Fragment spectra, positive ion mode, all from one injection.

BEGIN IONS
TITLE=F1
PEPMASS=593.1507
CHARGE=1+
57.0343 1
71.0499 10 C4H7O+
85.0290 14 C4H5O2+
129.0547 4 C6H9O3+
287.0551 100 C15H11O6+
447.0924 55 C21H19O11+ loss of C6H10O4
END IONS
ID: C27H29O15+; most likely C27H28O15 as [M+H]+. No structure assigned. Likely class: Flavonoids. Estimated probability 0.99. It comes off at 275 s.

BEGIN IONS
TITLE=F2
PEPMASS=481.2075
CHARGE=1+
81.0342 1
85.0290 1
97.0290 2
109.0289 2
125.0599 1
127.0392 2
151.0391 100 C8H7O3+
151.1118 12 C10H15O+
169.0495 22 C8H9O4+
169.1225 1
295.0816 14 C14H15O7+ loss of C10H18O3
313.0917 13 C14H17O8+ loss of C10H16O2
END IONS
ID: The ion is C24H33O10+. Estimated probability 0.97. It comes off at 275 s.

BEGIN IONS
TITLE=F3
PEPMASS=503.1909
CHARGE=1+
69.0343 4
85.0290 17 C4H5O2+
97.0289 6 C5H5O2+
127.0391 6 C6H7O3+
137.0598 100 C8H9O2+
145.0498 3
161.0598 17 C10H9O2+
163.0754 11 C10H11O2+
175.0755 54 C11H11O2+
187.0754 10 C12H11O2+
199.0755 18 C13H11O2+
231.0806 3
251.1072 9 C17H15O2+
259.0753 5 C18H11O2+
263.1066 6 C18H15O2+
279.1017 15 C18H15O3+
291.1017 23 C19H15O3+
292.1096 7
295.1319 5
308.1045 3
311.1278 34 C19H19O4+ loss of C7H12O6
323.1277 40 C20H19O4+ loss of C6H12O6
END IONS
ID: The ion is C26H31O10+. Estimated probability 1.00. It comes off at 282 s.

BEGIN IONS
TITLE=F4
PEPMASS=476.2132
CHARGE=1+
57.0343 4 C3H5O+
69.0342 22 C4H5O+
85.0290 19 C4H5O2+
87.0446 39 C4H7O2+
97.0289 36 C5H5O2+
115.0393 98 C5H7O3+
127.0391 5 C6H7O3+
133.0497 100 C5H9O4+
137.0598 8
145.0496 12 C6H9O4+
150.0762 13 C5H12NO4+
163.0605 2 C6H11O5+
165.0911 41 C10H13O2+
189.0908 4 C12H13O2+
201.0910 3
207.1009 2 C12H15O3+
231.1013 2 C14H15O3+
241.0700 2 C11H13O6+
243.1019 2 C15H15O3+
259.0803 3
261.1115 2 C15H17O4+
277.0923 3 C11H17O8+ loss of C10H17NO3
END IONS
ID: Level 3: related to the [M+NH4]+ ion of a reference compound, CC(C)=CCc1cc(OC2OC(COC3OCC(O)(CO)C3O)C(O)C(O)C2O)ccc1O, with -CH2 (-14.0157 Da). Ion C21H34NO11+, neutral C21H30O11. Likely change: one CH2 fewer (demethylated form or lower homolog). The scaffold is a hypothesis. It comes off at 290 s.

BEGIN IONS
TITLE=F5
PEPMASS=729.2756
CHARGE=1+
137.0601 8 C8H9O2+
147.0445 8 C9H7O2+
153.0550 32 C8H9O3+
161.0598 6 C10H9O2+
167.0704 100 C9H11O3+
175.0757 38 C11H11O2+
179.0706 14 C10H11O3+
187.0757 16 C12H11O2+
191.0702 15 C11H11O3+
193.0865 9 C11H13O3+
199.0759 10 C13H11O2+
307.0968 26 C19H15O4+
309.1123 10 C19H17O4+
319.0968 32 C20H15O4+
321.1123 17 C20H17O4+
323.1270 15
339.1230 78 C20H19O5+
341.1378 21 C20H21O5+
351.1229 75 C21H19O5+
353.1358 13
369.1350 6
421.0945 10
END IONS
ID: The ion is C37H45O15+. Estimated probability 0.92. It comes off at 292 s.

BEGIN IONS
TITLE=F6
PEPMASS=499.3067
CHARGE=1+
95.0861 33 C7H11+
119.0857 49 C9H11+
145.1014 52 C11H13+
159.1170 40 C12H15+
161.1327 38 C12H17+
163.1487 38 C12H19+
173.1328 69 C13H17+
175.1478 41 C13H19+
183.1161 35 C14H15+
185.1322 50 C14H17+
187.1483 92 C14H19+
189.1638 42 C14H21+
191.1433 53 C13H19O+
199.1486 82 C15H19+
201.1639 85 C15H21+
203.1437 46 C14H19O+
221.1540 32 C14H21O2+
233.1538 56 C15H21O2+
389.2834 37 C28H37O+ loss of C2H6O5
435.2896 59 C29H39O3+ loss of CH2O2 + H2O
453.3003 100 C29H41O4+ loss of CH2O2
499.3080 48 C30H43O6+ (precursor)
END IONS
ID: The ion is C30H43O6+. Estimated probability 1.00. It comes off at 294 s.

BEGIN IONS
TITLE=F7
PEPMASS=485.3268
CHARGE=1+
119.0857 26 C9H11+
145.1014 28 C11H13+
147.1171 32 C11H15+
159.1169 35 C12H15+
173.1330 37 C13H17+
185.1331 33 C14H17+
187.1482 98 C14H19+
189.1633 42 C14H21+
197.1324 26 C15H17+
199.1483 51 C15H19+
201.1640 66 C15H21+
205.1588 100 C14H21O+
215.1432 51 C15H19O+
233.1539 27 C15H21O2+
285.0212 36
421.3096 44 C29H41O2+ loss of CH2O2 + H2O
435.1267 70
439.3219 40 C29H43O3+ loss of CH2O2
441.1736 37
453.1373 25
467.3160 26 C30H43O4+ loss of H2O
485.3264 95 C30H45O5+ (precursor)
END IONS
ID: The ion is C30H45O5+. Estimated probability 1.00. It comes off at 297 s.

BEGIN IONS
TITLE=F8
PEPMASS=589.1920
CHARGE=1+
81.0342 5 C5H5O+
85.0290 16 C4H5O2+
97.0290 5 C5H5O2+
105.0188 6 C3H5O4+
109.0289 12 C6H5O2+
127.0392 20 C6H7O3+
137.0598 100 C8H9O2+
145.0499 6 C6H9O4+
159.0291 9 C6H7O5+
161.0598 16 C10H9O2+
163.0754 22 C10H11O2+
175.0755 81 C11H11O2+
187.0749 5 C12H11O2+
199.0753 19 C13H11O2+
259.0753 6 C18H11O2+
279.1019 5 C18H15O3+
291.1018 27 C19H15O3+
292.1098 9
311.1280 14 C19H19O4+
323.1280 56 C20H19O4+
325.1438 6 C20H21O4+
427.1381 14 C23H23O8+ loss of C6H10O5
END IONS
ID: The ion is C29H33O13+. Estimated probability 0.99. It comes off at 298 s.

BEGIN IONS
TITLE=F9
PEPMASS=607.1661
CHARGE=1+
71.0498 7 C4H7O+
85.0289 9 C4H5O2+
129.0550 2
153.0187 8 C7H5O4+
171.0283 2
177.0544 3
279.0499 2
297.0593 1
301.0709 100 C16H13O6+
303.0866 18 C16H15O6+
427.1394 3
457.0974 1
461.1080 45 C22H21O11+ loss of C6H10O4
607.1664 2 C28H31O15+ (precursor)
END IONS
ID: C28H31O15+; most likely C28H30O15 as [M+H]+. No structure assigned. Estimated probability 0.98. It comes off at 300 s.

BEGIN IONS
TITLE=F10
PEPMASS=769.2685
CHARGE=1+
74.0263 3
82.9343 3
175.0379 3
175.0917 3
177.0549 6 C10H9O3+
269.3286 3
351.1045 12 C15H20NaO8+
363.1050 7 C16H20NaO8+
365.1201 16 C16H22NaO8+
410.1323 15
607.2141 24 C31H36NaO11+ loss of C6H10O5
641.3979 4
726.3311 3
769.2677 100 C37H46NaO16+ (precursor)
END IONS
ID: C37H46NaO16+; most likely C37H46O16 as [M+Na]+. No structure assigned. Estimated probability 0.95. It comes off at 301 s.
Ranked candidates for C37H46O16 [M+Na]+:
- COc1cc(C2OCC3C(c4cc(OC)c(OC(CO)C(O)c5ccc(OC6OC(CO)C(O)C(O)C6O)c(OC)c5)c(OC)c4)OCC23)ccc1O (in silico), p=14%
- COc1cc(C2OC(c3cc(OC)c(OC(CO)C(O)c4ccc(OC5OC(CO)C(O)C(O)C5O)c(OC)c4)c(OC)c3)C3COCC23)ccc1O, p=4%
- something else, p=82%

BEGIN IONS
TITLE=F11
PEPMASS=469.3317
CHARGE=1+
95.0860 30 C7H11+
119.0858 37 C9H11+
121.1014 27 C9H13+
173.1325 29 C13H17+
175.1481 34 C13H19+
185.1324 47 C14H17+
187.1482 80 C14H19+
189.1638 44 C14H21+
199.1483 39 C15H19+
201.1639 92 C15H21+
203.1432 30 C14H19O+
205.1588 65 C14H21O+
213.1640 32 C16H21+
217.1588 28 C15H21O+
219.1743 58 C15H23O+
249.1486 42
405.3152 71 C29H41O+ loss of CH2O2 + H2O
407.3300 26
423.3259 74
425.1783 41
451.3208 50 C30H43O3+ loss of H2O
469.3320 100 C30H45O4+ (precursor)
END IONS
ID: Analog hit: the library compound | C=C(C)C1CCC2(C(=O)O)CCC3(C)C(CCC4C5(C)CCC(=O)C(C)(C)C5C(O)CC43C)C12 | [M+H]+ | delta -2.0157 | -H2. Formula C30H44O4, [M+H]+. The link is tentative. It comes off at 303 s.

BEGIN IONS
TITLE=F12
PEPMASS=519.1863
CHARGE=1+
85.0291 14 C4H5O2+
137.0598 78 C8H9O2+
161.0598 21 C10H9O2+
163.0755 18 C10H11O2+
165.0552 16 C9H9O3+
177.0549 10 C10H9O3+
191.0703 20 C11H11O3+
203.0708 10 C12H11O3+
217.0860 24 C13H13O3+
261.0911 10 C18H13O2+
277.0865 17 C18H13O3+
279.1017 11 C18H15O3+
289.0861 37
291.1020 13 C19H15O3+
307.0966 95 C19H15O4+
309.1126 35 C19H17O4+
321.1122 100 C20H17O4+ loss of C6H14O7
323.1277 23 C20H19O4+ loss of C6H12O7
327.1229 87 C19H19O5+ loss of C7H12O6
339.1229 86 C20H19O5+ loss of C6H12O6
357.1335 41 C20H21O6+ loss of C6H10O5
359.0763 22 C18H15O8+ loss of C8H16O3
END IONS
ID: The ion is C26H31O11+. Estimated probability 0.98. It comes off at 303 s.

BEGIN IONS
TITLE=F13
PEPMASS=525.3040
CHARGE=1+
177.0552 2 C10H9O3+
192.8467 2
203.0531 2 C6H12NaO6+
243.0473 2 C8H12NaO7+
259.1673 3 C15H24NaO2+
261.1828 3 C15H26NaO2+
271.0416 3
277.1774 3 C15H26NaO3+
287.0367 10 C9H12NaO9+
289.0528 15 C9H14NaO9+
303.0856 3
331.0813 4
345.1328 2
345.2406 11 C20H34NaO3+ loss of C6H12O6
347.2554 22 C20H36NaO3+ loss of C6H10O6
437.1780 3
439.2333 2
463.2332 10
481.2413 14 C23H38NaO9+ loss of C3H8
489.2109 8
507.2207 17
525.3042 100 C26H46NaO9+ (precursor)
END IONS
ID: C26H46NaO9+; most likely C26H46O9 as [M+Na]+. No structure assigned. Estimated probability 0.93. It comes off at 306 s.

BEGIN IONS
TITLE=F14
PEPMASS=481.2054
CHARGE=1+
151.0391 1
151.1113 1
159.1158 1
227.0530 1
233.1516 10 C13H22NaO2+
271.0420 4 C9H12NaO8+
275.1612 1
377.1929 2 C19H30NaO6+ loss of C3H4O4
395.2044 11 C19H32NaO7+ loss of C3H2O3
419.2046 2 C21H32NaO7+ loss of CH2O3
437.2149 42 C21H34NaO8+ loss of CO2
481.2047 100 C22H34NaO10+ (precursor)
END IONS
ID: C22H34NaO10+; most likely C22H34O10 as [M+Na]+. No structure assigned. Estimated probability 0.97. It comes off at 311 s.
Ranked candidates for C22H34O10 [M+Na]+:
- CC1=CC(=O)CC(C)(C)C1CCC(C)OC1OC(COC(=O)CC(=O)O)C(O)C(O)C1O, p=35%
- something else, p=65%

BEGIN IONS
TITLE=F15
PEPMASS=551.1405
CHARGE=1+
85.0290 3
105.0187 2
127.0392 4 C6H7O3+
137.0593 2
145.0498 1
151.0754 3
151.1117 6 C10H15O+
153.0183 30 C7H5O4+
171.0287 10 C7H7O5+
177.0544 5 C10H9O3+
179.0339 5 C9H7O4+
231.0492 2
303.0863 100 C16H15O6+
345.2369 2
359.0770 3
361.0920 15 C18H17O8+ loss of C7H10O6
374.0988 2
375.1066 2
383.0779 4
401.0907 8
439.1235 1
551.1374 2 C25H27O14+ (precursor)
END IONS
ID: C25H27O14+; most likely C25H26O14 as [M+H]+. No structure assigned. Likely class: Flavonoids. Estimated probability 0.95. It comes off at 315 s.
Ranked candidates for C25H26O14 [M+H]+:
- COc1ccc(C2CC(=O)c3c(O)cc(OC4OC(COC(=O)CC(=O)O)C(O)C(O)C4O)cc3O2)cc1O (in silico), p=19%
- something else, p=81%

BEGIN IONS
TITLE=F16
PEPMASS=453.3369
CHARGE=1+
95.0860 23 C7H11+
109.1016 22 C8H13+
119.0859 26 C9H11+
145.1010 18 C11H13+
147.1169 20 C11H15+
149.1326 20 C11H17+
159.1169 24 C12H15+
161.1327 19 C12H17+
173.1326 24 C13H17+
175.1478 23 C13H19+
177.1641 22 C13H21+
187.1481 42 C14H19+
189.1638 63 C14H21+
201.1638 99 C15H21+
203.1796 39 C15H23+
205.1589 76 C14H21O+
215.1797 23 C16H23+
219.1748 16 C15H23O+
247.1702 16 C16H23O2+
407.3309 100 C29H43O+ loss of CH2O2
435.3263 37 C30H43O2+ loss of H2O
453.3372 100 C30H45O3+ (precursor)
END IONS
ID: The ion is C30H45O3+. Likely class: Prenol lipids. Estimated probability 1.00. It comes off at 319 s.

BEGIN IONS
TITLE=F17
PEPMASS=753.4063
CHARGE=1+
173.1327 26 C13H17+
175.1480 22 C13H19+
177.1635 25 C13H21+
187.1483 79 C14H19+
189.1638 22 C14H21+
191.1434 23 C13H19O+
199.1477 21 C15H19+
201.1638 58 C15H21+
203.1432 41 C14H19O+
203.1795 87 C15H23+
205.1590 100 C14H21O+
209.1539 29 C13H21O2+
217.1586 18 C15H21O+
221.1535 43 C14H21O2+
247.1693 21 C16H23O2+
405.3150 55 C29H41O+
407.3322 18 C29H43O+
423.3262 46 C29H43O2+
441.3378 21 C29H45O3+
451.3210 68 C30H43O3+
469.3310 94 C30H45O4+
505.3529 18 C30H49O6+
END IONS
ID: C39H61O14+; most likely C39H60O14 as [M+H]+. No structure assigned. Estimated probability 0.95. It comes off at 320 s.

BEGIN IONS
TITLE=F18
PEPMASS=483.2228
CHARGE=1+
69.0342 9 C4H5O+
81.0341 6 C5H5O+
85.0290 28 C4H5O2+
87.0081 3
95.0860 3
97.0289 8 C5H5O2+
99.0445 6 C5H7O2+
105.0186 12 C3H5O4+
107.0859 4
109.0287 14 C6H5O2+
121.1014 3
127.0392 36 C6H7O3+
133.1014 4 C10H13+
145.0496 14 C6H9O4+
159.0288 9 C6H7O5+
177.1273 4
199.1486 4
217.1588 10 C15H21O+
231.0500 11 C9H11O7+
235.1693 100 C15H23O2+
263.1271 3
483.2207 6 C24H35O10+ (precursor)
END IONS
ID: The ion is C24H35O10+. Likely class: Prenol lipids. Estimated probability 0.99. It comes off at 321 s.

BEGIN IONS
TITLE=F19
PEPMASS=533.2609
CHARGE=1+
69.0343 5 C4H5O+
85.0290 51 C4H5O2+
91.0400 4 C3H7O3+
97.0290 16 C5H5O2+
97.0651 3
109.0287 5 C6H5O2+
127.0392 23 C6H7O3+
133.1011 4
135.0807 14 C9H11O+
137.0603 4
145.0497 44 C6H9O4+
162.0681 3
163.0596 4 C6H11O5+
165.1279 20 C11H17O+
171.0649 5 C8H11O4+
175.1489 5 C13H19+
191.1432 100 C13H19O+
193.1589 12 C13H21O+
209.1541 15 C13H21O2+
371.2078 10 C19H31O7+ loss of C6H10O5
373.0925 5
533.2594 30 C25H41O12+ (precursor)
END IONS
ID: The ion is C25H41O12+. Estimated probability 0.98. It comes off at 321 s.

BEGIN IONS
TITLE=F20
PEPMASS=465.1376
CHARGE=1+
167.0315 1
216.0760 3
217.0837 10 C11H14NaO3+
227.0525 2 C8H12NaO6+
271.0424 4 C9H12NaO8+ loss of C11H14O3
287.0554 1
288.0580 1
289.0597 1
379.1364 6 C17H24NaO8+ loss of C3H2O3
403.1361 1
421.1469 43 C19H26NaO9+ loss of CO2
465.1370 100 C20H26NaO11+ (precursor)
END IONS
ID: C20H26NaO11+; most likely C20H26O11 as [M+Na]+. No structure assigned. Estimated probability 0.97. It comes off at 323 s.
Ranked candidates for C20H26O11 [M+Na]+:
- CC=Cc1cc(OC)c(OC2OC(COC(=O)CC(=O)O)C(O)C(O)C2O)c(OC)c1 (in silico), p=18%
- something else, p=82%

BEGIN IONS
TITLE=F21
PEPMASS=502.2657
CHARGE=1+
81.0705 11 C6H9+
85.0290 41 C4H5O2+
95.0861 16 C7H11+
97.0289 15 C5H5O2+
105.0187 41 C3H5O4+
105.0703 17 C8H9+
107.0860 16 C8H11+
109.0289 15 C6H5O2+
109.1015 11 C8H13+
119.0858 11 C9H11+
121.1014 20 C9H13+
127.0391 58 C6H7O3+
131.0857 13 C10H11+
133.1013 10 C10H13+
145.0497 33 C6H9O4+
145.1012 33 C11H13+
159.0289 14 C6H7O5+
159.1169 22 C12H15+
173.1325 10 C13H17+
201.1638 100 C15H21+
219.1746 21 C15H23O+
231.0499 20 C9H11O7+
END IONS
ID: C24H40NO10+; most likely C24H36O10 as [M+NH4]+. No structure assigned. Likely class: Prenol lipids. Estimated probability 0.99. It comes off at 323 s.

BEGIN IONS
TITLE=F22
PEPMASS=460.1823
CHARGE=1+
69.0342 4 C4H5O+
81.0341 4 C5H5O+
85.0290 40 C4H5O2+
87.0081 4 C3H3O3+
97.0289 13 C5H5O2+
99.0446 7 C5H7O2+
105.0187 27 C3H5O4+
108.0448 8
109.0288 18 C6H5O2+
126.0550 3
127.0392 50 C6H7O3+
145.0496 27 C6H9O4+
147.0290 5 C5H7O5+
154.0623 3
159.0290 16 C6H7O5+
163.0753 15 C10H11O2+
195.1017 100 C11H15O3+
213.0397 2
230.0660 3
231.0502 12 C9H11O7+
248.0760 6 C9H14NO7+
266.0866 2
END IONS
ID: C20H30NO11+; most likely C20H26O11 as [M+NH4]+. No structure assigned. Estimated probability 0.99. It comes off at 323 s.
Ranked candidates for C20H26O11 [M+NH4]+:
- C=CCc1cc(OC)c(OC2OC(COC(=O)CC(=O)O)C(O)C(O)C2O)c(OC)c1 (in silico), p=11%
- something else, p=89%

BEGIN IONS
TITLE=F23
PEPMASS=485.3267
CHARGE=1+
95.0861 25 C7H11+
107.0859 21 C8H11+
119.0859 30 C9H11+
121.1015 20 C9H13+
145.1007 25 C11H13+
149.1326 23 C11H17+
159.1172 27 C12H15+
161.1328 23 C12H17+
173.1324 28 C13H17+
175.1482 20 C13H19+
177.1640 25 C13H21+
185.1327 25 C14H17+
187.1483 100 C14H19+
189.1639 33 C14H21+
191.1432 46 C13H19O+
199.1483 47 C15H19+
201.1638 73 C15H21+
205.1593 44 C14H21O+
219.1742 18 C15H23O+
439.3223 34
449.3055 20 C30H41O3+ loss of 2 H2O
485.3260 21 C30H45O5+ (precursor)
END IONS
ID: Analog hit: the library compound | C=C(C)C1CCC2(C(=O)O)CCC3(C)C(CCC4C5(C)CCC(=O)C(C)(C)C5C(O)CC43C)C12 | [M+H]+ | delta +13.9793 | +O -H2. So [M+H]+ of C30H44O5. The link is tentative. It comes off at 324 s.

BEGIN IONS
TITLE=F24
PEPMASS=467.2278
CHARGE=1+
81.0341 13 C5H5O+
85.0290 70 C4H5O2+
95.0860 16 C7H11+
97.0288 21 C5H5O2+
99.0446 16 C5H7O2+
105.0186 31 C3H5O4+
107.0858 14 C8H11+
109.0288 37 C6H5O2+
127.0392 100 C6H7O3+
145.0496 39 C6H9O4+
145.1013 19 C11H13+
159.0289 33 C6H7O5+
159.1170 15 C12H15+
161.1326 18 C12H17+
201.1638 92 C15H21+
203.1798 19 C15H23+
219.1743 33 C15H23O+
231.0504 25 C9H11O7+
243.1743 13 C17H23O+
423.1615 52
449.2173 13 C24H33O8+ loss of H2O
467.2253 51 C24H35O9+ (precursor)
END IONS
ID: The ion is C24H35O9+. Estimated probability 0.99. It comes off at 326 s.

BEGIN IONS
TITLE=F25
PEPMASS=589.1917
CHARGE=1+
69.0342 13 C4H5O+
81.0342 5 C5H5O+
85.0290 23 C4H5O2+
87.0081 5 C3H3O3+
99.0445 5 C5H7O2+
105.0187 8 C3H5O4+
109.0287 17 C6H5O2+
127.0392 34 C6H7O3+
145.0496 6 C6H9O4+
159.0292 11 C6H7O5+
177.0550 5 C10H9O3+
295.1324 6 C19H19O3+
309.1115 33
323.1294 20
334.9843 6
337.1068 7 C20H17O5+
340.1289 5
341.1385 100 C20H21O5+
365.1363 20
383.1518 13
449.1615 6
545.2589 8
END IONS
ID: C29H33O13+; most likely C29H32O13 as [M+H]+. No structure assigned. Estimated probability 0.98. It comes off at 327 s.

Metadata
Sample origin: Pycnanthemum virginianum
Acquired on: Orbitrap Fusion
Sample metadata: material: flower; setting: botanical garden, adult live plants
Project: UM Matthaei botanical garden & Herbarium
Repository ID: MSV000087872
